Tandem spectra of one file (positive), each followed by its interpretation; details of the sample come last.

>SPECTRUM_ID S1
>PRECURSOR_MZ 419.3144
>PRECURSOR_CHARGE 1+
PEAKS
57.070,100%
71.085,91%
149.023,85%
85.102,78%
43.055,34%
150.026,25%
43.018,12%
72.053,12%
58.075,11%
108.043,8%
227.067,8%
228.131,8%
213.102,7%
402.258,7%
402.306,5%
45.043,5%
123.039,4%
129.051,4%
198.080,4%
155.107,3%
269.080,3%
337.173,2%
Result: Level 3: C26H42O4 | [M+H]+ | Bis(3,5,5-trimethylhexyl) phthalate or isomer | CC(CCOC(=O)c1ccccc1C(=O)OCCC(C)CC(C)(C)C)CC(C)(C)C Ambiguous: Maxacalcitol (C=C1C(=CC=C2CCCC3(C)C2CCC3C(C)OCCC(C)(C)O)CC(O)CC1O) fits too. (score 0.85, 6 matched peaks). RT 106.1 min.
Peaks:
43.055 = C3H7+
57.070 = C4H9+
71.085 = C5H11+
85.102 = C6H13+
149.023 = C8H5O3+

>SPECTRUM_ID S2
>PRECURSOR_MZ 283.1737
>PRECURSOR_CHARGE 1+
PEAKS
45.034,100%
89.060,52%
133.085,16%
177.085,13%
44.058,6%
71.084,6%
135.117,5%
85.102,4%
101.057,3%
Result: Hexaethylene glycol, OCCOCCOCCOCCOCCOCCO or a close isomer (C12H26O7, [M+H]+). Estimated probability 0.94. RT 106.2 min.
Peaks:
45.034 = C2H5O+
71.084 = C5H11+
85.102 = C6H13+
89.060 = C4H9O2+
133.085 = C6H13O3+
135.117 = C10H15+
Structure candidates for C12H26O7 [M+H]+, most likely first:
48% Hexaethylene glycol, OCCOCCOCCOCCOCCOCCO
52% none of these

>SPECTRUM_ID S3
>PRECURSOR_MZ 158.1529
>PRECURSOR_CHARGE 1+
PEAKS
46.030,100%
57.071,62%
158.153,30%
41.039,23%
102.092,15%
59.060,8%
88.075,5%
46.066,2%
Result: Ion C9H20NO+, likely [M+H]+ of C9H19NO; structure open. Estimated probability 0.99. RT 106.3 min.
Peaks:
41.039 = C3H5+
46.030 = CH4NO+
57.071 = C4H9+
88.075 = C4H10NO+
102.092 = C5H12NO+
158.153 = C9H20NO+ (precursor)

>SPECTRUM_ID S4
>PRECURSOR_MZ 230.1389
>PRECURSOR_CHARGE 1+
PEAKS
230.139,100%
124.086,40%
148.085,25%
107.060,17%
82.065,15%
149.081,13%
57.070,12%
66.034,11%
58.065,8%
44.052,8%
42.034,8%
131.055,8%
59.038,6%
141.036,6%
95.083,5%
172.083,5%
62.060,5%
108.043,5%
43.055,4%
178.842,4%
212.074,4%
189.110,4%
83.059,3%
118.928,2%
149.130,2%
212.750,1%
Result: Composition C12H16N5+; not identified further. Estimated probability 0.94. RT 106.2 min.
Peaks:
42.034 = C2H4N+
43.055 = C3H7+
57.070 = C4H9+
58.065 = C3H8N+
66.034 = C4H4N+
82.065 = C5H8N+
83.059 = C4H7N2+
107.060 = C6H7N2+
124.086 = C6H10N3+
149.081 = C7H9N4+
230.139 = C12H16N5+ (precursor)

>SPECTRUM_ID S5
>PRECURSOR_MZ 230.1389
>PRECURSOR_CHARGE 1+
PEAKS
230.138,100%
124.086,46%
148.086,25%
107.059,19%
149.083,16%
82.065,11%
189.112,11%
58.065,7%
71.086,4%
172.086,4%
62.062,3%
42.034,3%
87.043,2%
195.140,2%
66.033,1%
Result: Composition C12H16N5+; not identified further. Estimated probability 1.00. RT 106.2 min.
Peaks:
42.034 = C2H4N+
58.065 = C3H8N+
71.086 = C5H11+
82.065 = C5H8N+
107.059 = C6H7N2+
124.086 = C6H10N3+
148.086 = C8H10N3+
149.083 = C7H9N4+
172.086 = C10H10N3+
230.138 = C12H16N5+ (precursor)

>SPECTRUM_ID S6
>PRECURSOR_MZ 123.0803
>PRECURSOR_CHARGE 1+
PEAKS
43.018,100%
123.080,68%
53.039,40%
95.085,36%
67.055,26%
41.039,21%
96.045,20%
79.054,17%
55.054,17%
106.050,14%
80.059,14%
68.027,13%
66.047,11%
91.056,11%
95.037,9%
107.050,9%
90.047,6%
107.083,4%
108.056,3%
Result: Composition C8H11O+; not identified further. Estimated probability 0.99. RT 106.5 min.
Peaks:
41.039 = C3H5+
43.018 = C2H3O+
53.039 = C4H5+
55.054 = C4H7+
67.055 = C5H7+
79.054 = C6H7+
95.085 = C7H11+
107.050 = C7H7O+
123.080 = C8H11O+ (precursor)
Structure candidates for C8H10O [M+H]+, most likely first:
4% 2,4-dimethylphenol, Cc1ccc(O)c(C)c1
4% 5-Hepten-3-yn-2-one, 6-methyl- (9CI), CC(=O)C#CC=C(C)C
3% 1-cyclohexa-1,4-dien-1-ylethanone, CC(=O)C1=CCC=CC1
3% CCC#CC=CC(C)=O (in silico)
86% none of these

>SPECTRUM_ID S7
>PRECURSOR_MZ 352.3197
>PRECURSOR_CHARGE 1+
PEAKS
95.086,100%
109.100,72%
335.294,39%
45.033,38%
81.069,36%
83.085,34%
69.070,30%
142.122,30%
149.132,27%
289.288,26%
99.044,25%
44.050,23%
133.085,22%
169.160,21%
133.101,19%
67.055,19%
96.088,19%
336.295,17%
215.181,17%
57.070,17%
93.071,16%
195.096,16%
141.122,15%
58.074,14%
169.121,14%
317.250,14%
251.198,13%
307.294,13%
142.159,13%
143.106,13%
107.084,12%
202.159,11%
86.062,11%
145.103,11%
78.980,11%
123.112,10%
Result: Composition C22H42NO2+; not identified further. Estimated probability 1.00. RT 106.5 min.
Peaks:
45.033 = C2H5O+
57.070 = C4H9+
67.055 = C5H7+
69.070 = C5H9+
81.069 = C6H9+
83.085 = C6H11+
93.071 = C7H9+
95.086 = C7H11+
99.044 = C5H7O2+
109.100 = C8H13+
133.101 = C10H13+
143.106 = C8H15O2+
149.132 = C11H17+
169.160 = C11H21O+
289.288 = C21H37+
335.294 = C22H39O2+

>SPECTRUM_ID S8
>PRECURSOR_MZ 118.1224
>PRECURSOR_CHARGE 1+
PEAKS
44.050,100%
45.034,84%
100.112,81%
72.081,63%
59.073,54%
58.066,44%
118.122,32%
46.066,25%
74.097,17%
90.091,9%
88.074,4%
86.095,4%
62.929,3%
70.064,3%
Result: [M+H]+, C6H15NO, C(C)N(CC)CCO, N,N-Diethylethanolamine [level 2]. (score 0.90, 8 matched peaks). RT 106.1 min.
Peaks:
44.050 = C2H6N+
45.034 = C2H5O+
46.066 = C2H8N+
58.066 = C3H8N+
70.064 = C4H8N+
72.081 = C4H10N+
74.097 = C4H12N+
100.112 = C6H14N+
118.122 = C6H16NO+ (precursor)

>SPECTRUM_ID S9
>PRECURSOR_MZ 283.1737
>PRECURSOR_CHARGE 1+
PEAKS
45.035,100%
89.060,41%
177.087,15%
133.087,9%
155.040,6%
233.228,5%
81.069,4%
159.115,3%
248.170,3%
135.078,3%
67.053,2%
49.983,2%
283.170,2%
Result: Hexaethylene glycol, OCCOCCOCCOCCOCCOCCO or a close isomer (C12H26O7, [M+H]+). Estimated probability 0.94. RT 106.2 min.
Peaks:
45.035 = C2H5O+
81.069 = C6H9+
89.060 = C4H9O2+
133.087 = C6H13O3+
Structure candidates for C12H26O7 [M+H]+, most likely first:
47% Hexaethylene glycol, OCCOCCOCCOCCOCCOCCO
53% none of these

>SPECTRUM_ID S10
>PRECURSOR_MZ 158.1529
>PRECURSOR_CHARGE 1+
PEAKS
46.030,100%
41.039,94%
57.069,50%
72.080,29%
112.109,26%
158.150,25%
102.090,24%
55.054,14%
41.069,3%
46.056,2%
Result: Ion C9H20NO+, likely [M+H]+ of C9H19NO; structure open. Likely class: Carboxylic acids and derivatives. Estimated probability 0.96. RT 106.3 min.
Peaks:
41.039 = C3H5+
46.030 = CH4NO+
55.054 = C4H7+
57.069 = C4H9+
72.080 = C4H10N+
102.090 = C5H12NO+

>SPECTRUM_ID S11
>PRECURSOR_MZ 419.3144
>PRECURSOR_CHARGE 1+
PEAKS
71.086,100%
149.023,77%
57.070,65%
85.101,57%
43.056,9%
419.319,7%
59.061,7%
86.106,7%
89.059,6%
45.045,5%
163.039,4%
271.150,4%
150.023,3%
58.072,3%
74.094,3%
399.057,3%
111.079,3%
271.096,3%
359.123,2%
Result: [M+H]+ of Bis(3,5,5-trimethylhexyl) phthalate (C26H42O4); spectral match. CC(CCOC(=O)c1ccccc1C(=O)OCCC(C)CC(C)(C)C)CC(C)(C)C No standard was run, so an isomer is possible. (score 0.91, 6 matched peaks). RT 106.1 min.
Peaks:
57.070 = C4H9+
71.086 = C5H11+
85.101 = C6H13+
149.023 = C8H5O3+
419.319 = C26H43O4+ (precursor)

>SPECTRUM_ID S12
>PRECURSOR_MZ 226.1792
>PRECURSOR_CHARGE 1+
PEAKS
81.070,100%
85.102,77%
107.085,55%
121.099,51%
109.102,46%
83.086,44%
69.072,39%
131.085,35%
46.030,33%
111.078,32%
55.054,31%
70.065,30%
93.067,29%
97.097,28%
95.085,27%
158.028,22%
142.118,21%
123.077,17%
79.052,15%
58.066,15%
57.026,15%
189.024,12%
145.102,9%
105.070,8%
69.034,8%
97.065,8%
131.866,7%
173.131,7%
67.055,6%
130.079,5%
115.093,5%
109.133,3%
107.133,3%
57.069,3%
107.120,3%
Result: Composition C13H24NO2+; not identified further. Estimated probability 0.99. RT 106.4 min.
Peaks:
46.030 = CH4NO+
55.054 = C4H7+
58.066 = C3H8N+
67.055 = C5H7+
69.034 = C4H5O+
70.065 = C4H8N+
81.070 = C6H9+
83.086 = C6H11+
85.102 = C6H13+
95.085 = C7H11+
97.065 = C6H9O+
105.070 = C8H9+
107.085 = C8H11+
109.102 = C8H13+
131.085 = C10H11+
145.102 = C11H13+

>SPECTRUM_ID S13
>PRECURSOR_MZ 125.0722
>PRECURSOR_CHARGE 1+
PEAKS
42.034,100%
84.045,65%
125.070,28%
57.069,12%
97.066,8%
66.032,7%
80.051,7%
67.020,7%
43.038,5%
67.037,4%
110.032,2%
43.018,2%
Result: Composition C6H9N2O+; not identified further. Estimated probability 0.91. RT 106.6 min.
Peaks:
42.034 = C2H4N+
57.069 = C4H9+
80.051 = C5H6N+
84.045 = C4H6NO+
125.070 = C6H9N2O+ (precursor)

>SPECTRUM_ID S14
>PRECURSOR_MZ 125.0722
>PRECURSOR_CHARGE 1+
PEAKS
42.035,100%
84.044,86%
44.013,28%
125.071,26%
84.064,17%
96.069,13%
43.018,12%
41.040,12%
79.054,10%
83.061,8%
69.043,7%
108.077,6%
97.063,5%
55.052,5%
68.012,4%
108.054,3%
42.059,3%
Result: Composition C6H9N2O+; not identified further. Estimated probability 0.91. RT 106.6 min.
Peaks:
42.035 = C2H4N+
43.018 = C2H3O+
44.013 = CH2NO+
68.012 = C3H2NO+
83.061 = C4H7N2+
84.044 = C4H6NO+
125.071 = C6H9N2O+ (precursor)

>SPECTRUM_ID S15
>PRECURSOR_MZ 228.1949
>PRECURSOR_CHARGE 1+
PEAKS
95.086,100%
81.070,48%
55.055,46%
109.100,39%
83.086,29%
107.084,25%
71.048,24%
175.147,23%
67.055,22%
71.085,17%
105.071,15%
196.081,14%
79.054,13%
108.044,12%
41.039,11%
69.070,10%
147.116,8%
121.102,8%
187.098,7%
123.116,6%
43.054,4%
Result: Composition C13H26NO2+; not identified further. Estimated probability 1.00. RT 106.6 min.
Peaks:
41.039 = C3H5+
43.054 = C3H7+
55.055 = C4H7+
67.055 = C5H7+
69.070 = C5H9+
71.048 = C4H7O+
71.085 = C5H11+
79.054 = C6H7+
81.070 = C6H9+
83.086 = C6H11+
95.086 = C7H11+
105.071 = C8H9+
121.102 = C9H13+
123.116 = C9H15+
147.116 = C11H15+
175.147 = C13H19+

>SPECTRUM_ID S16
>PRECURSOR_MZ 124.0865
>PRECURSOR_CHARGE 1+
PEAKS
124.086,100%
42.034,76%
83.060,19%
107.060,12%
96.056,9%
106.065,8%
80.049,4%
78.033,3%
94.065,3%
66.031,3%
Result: Composition C6H10N3+; not identified further. May be an in-source fragment. Estimated probability 1.00. RT 106.1 min.
Peaks:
42.034 = C2H4N+
80.049 = C5H6N+
83.060 = C4H7N2+
96.056 = C4H6N3+
107.060 = C6H7N2+
124.086 = C6H10N3+ (precursor)

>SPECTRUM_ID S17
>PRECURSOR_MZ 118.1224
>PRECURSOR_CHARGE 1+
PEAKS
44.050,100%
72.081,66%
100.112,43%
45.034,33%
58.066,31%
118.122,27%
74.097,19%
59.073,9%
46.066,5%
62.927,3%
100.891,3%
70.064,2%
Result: Putatively N,N-Diethylethanolamine (C6H15NO, [M+H]+): CCN(CC)CCO. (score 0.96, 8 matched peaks). RT 106.1 min.
Peaks:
44.050 = C2H6N+
45.034 = C2H5O+
46.066 = C2H8N+
58.066 = C3H8N+
70.064 = C4H8N+
72.081 = C4H10N+
74.097 = C4H12N+
100.112 = C6H14N+
118.122 = C6H16NO+ (precursor)

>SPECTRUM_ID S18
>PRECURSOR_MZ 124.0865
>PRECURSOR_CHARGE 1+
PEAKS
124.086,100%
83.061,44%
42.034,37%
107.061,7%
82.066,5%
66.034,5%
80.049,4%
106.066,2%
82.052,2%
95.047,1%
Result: Composition C6H10N3+; not identified further. May be an in-source fragment. Estimated probability 1.00. RT 106.1 min.
Peaks:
42.034 = C2H4N+
66.034 = C4H4N+
80.049 = C5H6N+
82.066 = C5H8N+
83.061 = C4H7N2+
107.061 = C6H7N2+
124.086 = C6H10N3+ (precursor)

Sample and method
Organism: Homo sapiens
Instrument: 6545 Q-TOF LC/MS
Title: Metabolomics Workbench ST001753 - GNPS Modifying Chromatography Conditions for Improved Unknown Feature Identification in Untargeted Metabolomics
